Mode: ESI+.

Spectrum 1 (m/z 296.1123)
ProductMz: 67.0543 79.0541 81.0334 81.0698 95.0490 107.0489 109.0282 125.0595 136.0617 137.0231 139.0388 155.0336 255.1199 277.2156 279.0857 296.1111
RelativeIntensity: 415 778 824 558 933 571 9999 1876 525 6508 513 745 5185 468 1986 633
annotation: [C5H7+] [C6H7+] [C5H5O+] [C6H9+] [C6H7O+] [C7H7O+] [C6H5O2+] [C7H9O2+] - [C7H5O3+] [C7H7O3+] [C7H7O4+] - - [C14H15O6+ (loss of NH3)] [C14H18NO6+ (precursor)]
Ion C14H18NO6+, likely [M+NH4]+ of C14H14O6; structure open. It comes off at 0.6 min.

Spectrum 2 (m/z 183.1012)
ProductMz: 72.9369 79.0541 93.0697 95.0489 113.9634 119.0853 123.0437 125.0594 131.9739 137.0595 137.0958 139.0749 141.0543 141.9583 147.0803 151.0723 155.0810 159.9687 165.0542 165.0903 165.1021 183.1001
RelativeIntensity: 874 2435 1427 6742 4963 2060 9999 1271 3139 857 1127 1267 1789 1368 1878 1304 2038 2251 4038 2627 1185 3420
annotation: - [C6H7+] [C7H9+ (loss of C3H6O3)] [C6H7O+ (loss of C4H8O2)] - [C9H11+ (loss of CH2O2 + H2O)] [C7H7O2+ (loss of C3H8O)] [C7H9O2+ (loss of C3H6O)] - [C8H9O2+ (loss of C2H6O)] [C9H13O+ (loss of CH2O2)] [C8H11O2+ (loss of C2H4O)] [C7H9O3+ (loss of C3H6)] - [C10H11O+ (loss of 2 H2O)] - - - - [C10H13O2+ (loss of H2O)] - [C10H15O3+ (precursor)]
Ion formula C10H15O3+; adduct and structure open. It comes off at 0.7 min.

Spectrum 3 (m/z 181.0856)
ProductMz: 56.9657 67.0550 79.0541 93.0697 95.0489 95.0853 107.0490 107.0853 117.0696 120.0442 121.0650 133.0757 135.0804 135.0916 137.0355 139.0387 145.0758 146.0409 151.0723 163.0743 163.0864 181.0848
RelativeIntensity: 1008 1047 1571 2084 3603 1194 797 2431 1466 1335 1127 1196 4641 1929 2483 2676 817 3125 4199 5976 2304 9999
annotation: - [C5H7+] [C6H7+] [C7H9+ (loss of C3H4O3)] [C6H7O+ (loss of C4H6O2)] [C7H11+ (loss of C3H2O3)] [C7H7O+ (loss of C3H6O2)] [C8H11+ (loss of C2H2O3)] [C9H9+ (loss of CH2O2 + H2O)] - [C8H9O+ (loss of C2H4O2)] - [C9H11O+ (loss of CH2O2)] - - [C7H7O3+ (loss of C3H6)] - - - [C10H11O2+ (loss of H2O)] - [C10H13O3+ (precursor)]
Ion formula C10H13O3+; adduct and structure open. It comes off at 0.7 min.

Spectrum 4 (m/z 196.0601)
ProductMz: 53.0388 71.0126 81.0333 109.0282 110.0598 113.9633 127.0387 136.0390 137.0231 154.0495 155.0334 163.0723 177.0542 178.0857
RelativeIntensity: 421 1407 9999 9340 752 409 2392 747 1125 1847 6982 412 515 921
annotation: [C4H5+] [C3H3O2+] [C5H5O+] [C6H5O2+ (loss of C3H5NO2)] [C6H8NO+ (loss of C3H2O3)] - [C6H7O3+ (loss of C3H3NO)] [C7H6NO2+ (loss of C2H4O2)] [C7H5O3+ (loss of C2H5NO)] [C7H8NO3+ (loss of C2H2O)] [C7H7O4+ (loss of C2H3N)] - - -
Ion formula C9H10NO4+; adduct and structure open. It comes off at 0.7 min.

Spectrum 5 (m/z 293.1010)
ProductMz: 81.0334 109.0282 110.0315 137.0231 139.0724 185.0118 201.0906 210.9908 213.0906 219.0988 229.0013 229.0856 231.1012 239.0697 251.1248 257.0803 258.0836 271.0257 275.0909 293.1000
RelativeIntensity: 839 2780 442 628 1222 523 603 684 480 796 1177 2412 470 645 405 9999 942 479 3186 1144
annotation: - - - - - - [C13H13O2+ (loss of C2H4O4)] - [C14H13O2+ (loss of CH4O4)] - - [C14H13O3+ (loss of CH2O2 + H2O)] [C14H15O3+ (loss of CH2O3)] [C15H11O3+ (loss of 3 H2O)] - [C15H13O4+ (loss of 2 H2O)] - - [C15H15O5+ (loss of H2O)] [C15H17O6+ (precursor)]
Formula C15H16O6, ion [M+H]+. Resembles Altenuene (C1(O)C=C2c3cc(OC)cc(O)c3C(=O)OC2(C)CC1O) but not peak for peak; possibly an isomer. (Organoheterocyclic compounds > Benzopyrans). It comes off at 0.8 min.

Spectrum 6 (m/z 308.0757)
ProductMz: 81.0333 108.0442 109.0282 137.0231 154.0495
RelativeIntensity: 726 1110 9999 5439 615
annotation: [C5H5O+] [C6H6NO+] [C6H5O2+] [C7H5O3+] [C7H8NO3+]
Ion formula C14H14NO7+; adduct and structure open. It comes off at 0.8 min.

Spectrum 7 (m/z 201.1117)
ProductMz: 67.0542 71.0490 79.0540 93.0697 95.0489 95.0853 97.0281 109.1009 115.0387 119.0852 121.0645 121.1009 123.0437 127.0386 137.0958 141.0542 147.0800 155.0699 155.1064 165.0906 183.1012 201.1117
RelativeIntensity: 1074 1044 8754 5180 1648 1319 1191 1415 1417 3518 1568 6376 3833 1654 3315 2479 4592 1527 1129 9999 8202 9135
annotation: [C5H7+] [C4H7O+] [C6H7+] [C7H9+] [C6H7O+] [C7H11+] [C5H5O2+] [C8H13+ (loss of C2H4O4)] [C5H7O3+ (loss of C5H10O)] [C9H11+ (loss of CH6O4)] [C8H9O+ (loss of C2H8O3)] - [C7H7O2+ (loss of C3H10O2)] [C6H7O3+ (loss of C4H10O)] [C9H13O+ (loss of CH2O2 + H2O)] [C7H9O3+ (loss of C3H8O)] [C10H11O+ (loss of 3 H2O)] [C8H11O3+ (loss of C2H6O)] [C9H15O2+ (loss of CH2O2)] [C10H13O2+ (loss of 2 H2O)] [C10H15O3+ (loss of H2O)] [C10H17O4+ (precursor)]
Ion formula C10H17O4+; adduct and structure open. It comes off at 0.8 min.

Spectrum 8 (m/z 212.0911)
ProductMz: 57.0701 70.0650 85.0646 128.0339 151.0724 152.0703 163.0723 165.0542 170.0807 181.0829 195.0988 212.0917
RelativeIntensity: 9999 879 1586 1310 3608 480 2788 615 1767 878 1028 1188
annotation: [C4H9+] [C4H8N+] [C5H9O+] [C5H6NO3+ (loss of C5H8O)] - [C8H10NO2+ (loss of C2H4O2)] - [C9H9O3+ (loss of CH5NO)] [C8H12NO3+ (loss of C2H2O)] - - [C10H14NO4+ (precursor)]
Ion formula C10H14NO4+; adduct and structure open. It comes off at 0.8 min.

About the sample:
Organism: Alternaria
Mass spectrometer: Q Exactive
Sample: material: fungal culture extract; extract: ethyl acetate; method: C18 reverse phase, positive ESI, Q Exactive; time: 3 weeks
Project: Chemical and Genetic Fungal Diversity
